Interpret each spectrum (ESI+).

MsmsSpectrum(Spectrum="S1", PrecMz=258.2063, PrecursorCharge="1+", m_z=[226.1800, 180.1745, 163.1480, 208.1694, 81.0704, 181.1585, 173.1324, 107.0858, 95.0860, 121.1013, 83.0861, 97.1016, 93.0703, 198.1851, 111.0807, 97.0652, 131.0855, 109.1015, 135.1168, 79.0548, 191.1431, 124.1122], ab=[100, 27, 23, 12, 11, 11, 9, 9, 9, 7, 7, 6, 4, 4, 3, 3, 3, 2, 2, 2, 2, 2], ann=["C13H24NO2+ (CH4O lost)", "C12H22N+ (C2H6O3 lost)", "C12H19+ (C2H9NO3 lost)", "C13H22NO+ (CH6O2 lost)", "C6H9+", "C12H21O+ (C2H7NO2 lost)", "C13H17+ (CH11NO3 lost)", "C8H11+", "C7H11+", "", "C6H11+", "C7H13+", "C7H9+", "C12H24NO+ (C2H4O2 lost)", "", "", "", "", "", "", "", ""])
Call: C14H28NO3+; most likely C14H27NO3 as [M+H]+. No structure assigned. Class: Fatty Acyls. Estimated probability 0.99. Elutes at 540 s.
Structure candidates for C14H27NO3 [M+H]+, most likely first: COC(=O)CCCCCCCCCCCC(N)=O (in silico): 9%; 14-amino-14-oxotetradecanoic acid, NC(=O)CCCCCCCCCCCCC(=O)O (in silico): 3%; none of these: 88%

MsmsSpectrum(Spectrum="S2", PrecMz=297.1695, PrecursorCharge="1+", m_z=[215.1067, 169.1011, 187.1118, 145.1012, 233.1170, 131.0493, 197.0963, 265.1428, 247.1328, 173.0961, 131.0857, 205.1223, 105.0703, 221.1170, 129.0699, 155.0856, 159.1169, 141.0699, 171.0804, 143.0857, 135.0806, 91.0547, 191.1066, 95.0860, 107.0859, 81.0705, 117.0701, 123.0806, 93.0704, 119.0858, 219.1378, 163.1118, 121.1014, 133.1013, 101.0602, 159.0806], ab=[100, 62, 44, 34, 33, 30, 26, 23, 23, 23, 21, 19, 18, 18, 18, 17, 15, 15, 14, 13, 12, 12, 12, 12, 12, 11, 11, 11, 11, 11, 11, 10, 10, 10, 9, 9], ann=["C14H15O2+ (C2H10O3 lost)", "C13H13+", "C13H15O+", "", "C14H17O3+ (C2H8O2 lost)", "C9H7O+", "C14H13O+", "C15H21O4+ (CH4O lost)", "C15H19O3+ (CH6O2 lost)", "", "", "C13H17O2+ (C3H8O3 lost)", "C8H9+", "C13H17O3+ (C3H8O2 lost)", "C10H9+", "C12H11+", "C12H15+", "C11H9+", "", "C11H11+", "", "C7H7+", "C12H15O2+", "C7H11+", "C8H11+", "C6H9+", "C9H9+", "C8H11O+", "C7H9+", "C9H11+", "C14H19O2+ (C2H6O3 lost)", "C11H15O+", "", "", "C5H9O2+", "C11H11O+"])
Call: C16H25O5+; most likely C16H24O5 as [M+H]+. No structure assigned. Estimated probability 0.91. Elutes at 558 s.

MsmsSpectrum(Spectrum="S3", PrecMz=424.2324, PrecursorCharge="1+", m_z=[343.1541, 301.1434, 325.1436, 375.1805, 392.2177, 283.1332, 357.1695, 83.0498, 315.1596, 193.0497, 297.1488, 93.0705, 389.1931, 81.0705, 107.0859, 95.0861, 283.2271, 119.0858, 97.0654, 115.0756, 105.0703, 161.0961, 109.0651, 329.1750, 269.1540, 133.1012, 91.0547, 79.0548, 121.0651, 145.1014, 95.0497, 135.0805, 143.0703, 159.1170, 121.1015, 149.0962], ab=[100, 85, 53, 45, 26, 25, 25, 22, 20, 19, 17, 15, 15, 15, 15, 15, 14, 14, 14, 14, 13, 13, 13, 13, 12, 12, 12, 12, 12, 11, 11, 11, 11, 11, 11, 11], ann=["C20H23O5+ (C2H11NO2 lost)", "", "C20H21O4+ (C2H13NO3 lost)", "C21H27O6+ (CH7NO lost)", "", "", "C21H25O5+ (CH9NO2 lost)", "C5H7O+", "C19H23O4+", "C10H9O4+", "C19H21O3+", "C7H9+", "", "C6H9+", "C8H11+", "C7H11+", "C17H31O3+", "C9H11+", "C6H9O+", "C6H11O2+", "C8H9+", "C11H13O+", "C7H9O+", "C20H25O4+ (C2H9NO3 lost)", "", "", "C7H7+", "C6H7+", "C8H9O+", "", "C6H7O+", "", "C7H11O3+", "C12H15+", "", "C10H13O+"])
Call: C22H34NO7+; most likely C22H30O7 as [M+NH4]+. No structure assigned. Estimated probability 0.99. Elutes at 547 s.

MsmsSpectrum(Spectrum="S4", PrecMz=426.2485, PrecursorCharge="1+", m_z=[345.1697, 287.1279, 377.1967, 285.1485, 359.1855, 229.0860, 299.1637, 259.1329, 317.1746, 327.1590, 267.1381, 143.0705, 119.0858, 107.0858, 93.0704, 303.1230, 303.1595, 133.1014, 105.0703, 81.0705, 109.0651, 131.0858, 95.0497, 95.0860, 145.1013, 309.1487, 135.0805, 349.2011, 257.1537, 243.1381, 245.1168, 115.0757, 91.0548, 341.1747, 149.0599, 161.0962], ab=[100, 95, 94, 65, 60, 54, 41, 38, 38, 37, 37, 32, 30, 29, 27, 26, 26, 25, 25, 25, 24, 23, 23, 23, 23, 22, 21, 21, 21, 21, 21, 20, 20, 20, 20, 20], ann=["C20H25O5+ (C2H11NO2 lost)", "", "C21H29O6+ (CH7NO lost)", "", "C21H27O5+ (CH9NO2 lost)", "C14H13O3+", "C19H23O3+", "", "C19H25O4+", "C20H23O4+ (C2H13NO3 lost)", "", "C7H11O3+", "C9H11+", "C8H11+", "C7H9+", "", "", "", "C8H9+", "C6H9+", "C7H9O+", "", "C6H7O+", "C7H11+", "", "C20H21O3+", "", "C20H29O5+ (C2H7NO2 lost)", "", "", "", "C6H11O2+", "C7H7+", "C21H25O4+ (CH11NO3 lost)", "C9H9O2+", "C11H13O+"])
Call: C22H36NO7+; most likely C22H32O7 as [M+NH4]+. No structure assigned. Estimated probability 0.97. Elutes at 555 s.

MsmsSpectrum(Spectrum="S5", PrecMz=343.1903, PrecursorCharge="1+", m_z=[311.1635, 343.1903, 269.1535, 95.0860, 265.1591, 145.1013, 119.0858, 81.0705, 93.0704, 107.0860, 133.1013, 131.0857, 105.0704, 157.1011, 223.1485, 109.1017, 121.1015, 91.0548, 86.0970, 109.0652, 95.0498, 283.1696, 135.0805, 79.0548, 121.0650, 159.0806, 117.0701, 325.1801, 159.1170, 183.1164, 132.1020, 143.0855, 147.0805, 169.1011, 171.1170, 149.0962], ab=[100, 92, 85, 38, 36, 35, 34, 34, 34, 33, 32, 30, 29, 27, 26, 26, 26, 24, 24, 23, 22, 22, 21, 21, 20, 20, 20, 20, 20, 19, 19, 19, 19, 18, 18, 18], ann=["C20H23O3+ (CH4O lost)", "C21H27O4+ (precursor)", "C18H21O2+ (C3H6O2 lost)", "C7H11+", "C19H21O+ (C2H6O3 lost)", "", "C9H11+", "C6H9+", "C7H9+", "C8H11+", "", "", "C8H9+", "C12H13+", "C17H19+", "C8H13+", "", "C7H7+", "", "C7H9O+", "C6H7O+", "C19H23O2+ (C2H4O2 lost)", "", "C6H7+", "C8H9O+", "C11H11O+", "C9H9+", "C21H25O3+ (H2O lost)", "C12H15+", "C14H15+", "", "C11H11+", "C10H11O+", "C13H13+", "C13H15+", "C10H13O+"])
Call: Precursor ion composition C21H27O4+; no structure assigned. Elutes at 557 s.

MsmsSpectrum(Spectrum="S6", PrecMz=485.3103, PrecursorCharge="1+", m_z=[201.1121, 183.1018, 141.0911, 119.0858, 165.0911, 123.0807, 95.0860, 137.0962, 147.0806, 105.0703, 93.0704, 81.0705, 133.1013, 107.0859, 121.1014, 91.0547, 225.1106, 97.0653, 145.1015, 79.0549, 109.0653, 109.1016, 149.0962, 101.0602, 135.0805, 131.0857, 95.0497, 121.0651, 161.0961, 147.1169, 157.1017, 243.1209, 189.0910, 207.1018, 107.0497, 159.1167], ab=[100, 67, 53, 53, 51, 50, 41, 36, 32, 32, 28, 27, 27, 24, 22, 22, 21, 21, 21, 20, 20, 20, 18, 18, 18, 17, 16, 16, 15, 15, 15, 14, 13, 13, 12, 12], ann=["C10H17O4+", "C10H15O3+", "C8H13O2+", "C9H11+", "C10H13O2+", "C8H11O+", "C7H11+", "C9H13O+", "C10H11O+", "C8H9+", "C7H9+", "C6H9+", "", "C8H11+", "", "C7H7+", "", "C6H9O+", "", "C6H7+", "C7H9O+", "C8H13+", "C10H13O+", "C5H9O2+", "", "", "C6H7O+", "C8H9O+", "C11H13O+", "C11H15+", "C12H13+", "", "C12H13O2+", "C12H15O3+", "C7H7O+", "C12H15+"])
Call: C26H45O8+; most likely C26H44O8 as [M+H]+. No structure assigned. Estimated probability 0.94. Elutes at 536 s.

MsmsSpectrum(Spectrum="S7", PrecMz=226.1800, PrecursorCharge="1+", m_z=[226.1802, 180.1747, 163.1481, 81.0705, 95.0861, 83.0862, 107.0859, 121.1014, 97.1017, 208.1694, 93.0704, 91.0548, 190.1309, 181.1587, 173.1326, 198.1854, 176.1152, 124.1123, 79.0548, 97.0654, 138.1277, 111.0808, 134.1047, 148.1205, 190.1577, 110.0967, 109.1017, 194.1264, 100.0762, 135.1169, 114.0919, 123.1170, 166.0955, 131.0857, 125.0963, 175.1076], ab=[100, 87, 35, 30, 26, 23, 22, 20, 17, 16, 13, 13, 12, 11, 11, 9, 9, 8, 8, 8, 8, 7, 7, 6, 6, 6, 6, 6, 6, 5, 5, 5, 5, 5, 5, 5], ann=["C13H24NO2+ (precursor)", "C12H22N+ (CH2O2 lost)", "C12H19+ (CH5NO2 lost)", "C6H9+", "C7H11+", "C6H11+", "C8H11+", "", "C7H13+", "C13H22NO+ (H2O lost)", "C7H9+", "C7H7+", "", "C12H21O+ (CH3NO lost)", "C13H17+ (2 H2O + NH3 lost)", "C12H24NO+ (CO lost)", "", "C8H14N+", "C6H7+", "C6H9O+", "C9H16N+ (C4H8O2 lost)", "C7H11O+", "", "", "", "C7H12N+", "C8H13+", "", "C5H10NO+", "C10H15+ (C3H9NO2 lost)", "C6H12NO+", "C9H15+", "", "", "C8H13O+", ""])
Call: The ion is C13H24NO2+. Estimated probability 1.00. Co-elutes with S1, which gives this ion as a fragment: possibly formed in the source. Elutes at 541 s.

MsmsSpectrum(Spectrum="S8", PrecMz=396.2384, PrecursorCharge="1+", m_z=[361.2012, 293.1535, 379.2118, 329.1746, 149.0598, 311.1643, 347.1853, 325.1802, 301.1798, 273.1123, 119.0858, 191.0703, 265.1590, 287.1277, 343.1909, 129.0911, 109.1016, 93.0704, 269.1538, 81.0706, 283.1692, 227.1070, 109.0653, 203.1067, 105.0703, 107.0859, 287.1638, 95.0861, 145.1012, 133.1013, 157.1012, 137.0962, 121.1015, 255.1021, 347.1479, 295.1543], ab=[100, 69, 66, 63, 62, 57, 52, 41, 39, 36, 36, 36, 34, 34, 32, 32, 32, 30, 29, 29, 29, 28, 28, 28, 27, 25, 25, 25, 25, 25, 25, 24, 23, 23, 23, 22], ann=["C21H29O5+ (H2O + NH3 lost)", "C20H21O2+", "C21H31O6+ (NH3 lost)", "C20H25O4+ (CH9NO2 lost)", "C9H9O2+", "C20H23O3+ (CH11NO3 lost)", "C20H27O5+ (CH7NO lost)", "C21H25O3+ (H9NO3 lost)", "C19H25O3+ (C2H9NO3 lost)", "", "C9H11+", "C11H11O3+", "C19H21O+", "", "C21H27O4+ (2 H2O + NH3 lost)", "C7H13O2+", "C8H13+", "C7H9+", "C18H21O2+", "C6H9+", "C19H23O2+", "", "C7H9O+", "C13H15O2+", "C8H9+", "C8H11+", "C18H23O3+", "C7H11+", "", "", "C12H13+", "C9H13O+", "", "", "", "C16H23O5+"])
Call: C21H34NO6+; most likely C21H30O6 as [M+NH4]+. No structure assigned. Estimated probability 0.96. Elutes at 537 s.

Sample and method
Source given for the study: environmental samples
Instrument: Q Exactive
Sample: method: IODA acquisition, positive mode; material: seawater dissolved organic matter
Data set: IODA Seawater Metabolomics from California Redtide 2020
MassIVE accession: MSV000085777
